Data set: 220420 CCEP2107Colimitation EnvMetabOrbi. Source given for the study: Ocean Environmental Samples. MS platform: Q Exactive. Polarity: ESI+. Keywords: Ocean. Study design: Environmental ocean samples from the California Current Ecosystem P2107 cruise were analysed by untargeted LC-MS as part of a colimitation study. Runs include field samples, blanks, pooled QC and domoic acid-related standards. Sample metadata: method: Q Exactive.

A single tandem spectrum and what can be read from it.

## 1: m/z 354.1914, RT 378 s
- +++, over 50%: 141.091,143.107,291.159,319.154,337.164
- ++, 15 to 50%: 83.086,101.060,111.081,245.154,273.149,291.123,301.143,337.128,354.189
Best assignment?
Composition C18H28NO6+; not identified further.
Peaks: 354.189 = precursor; 337.164 = C18H25O6+ (loss of NH3); 319.154 = C18H23O5+ (loss of H2O + NH3); 301.143 = C18H21O4+ (loss of 2 H2O + NH3); 291.159 = C17H23O4+ (loss of CH5NO2); 291.123 = C16H19O5+ (loss of C2H9NO); 273.149 = C17H21O3+ (loss of CH7NO3); 245.154 = C16H21O2+ (loss of C2H7NO4); 143.107 = C8H15O2+; 141.091 = C8H13O2+; 111.081 = C7H11O+; 101.060 = C5H9O2+; 83.086 = C6H11+
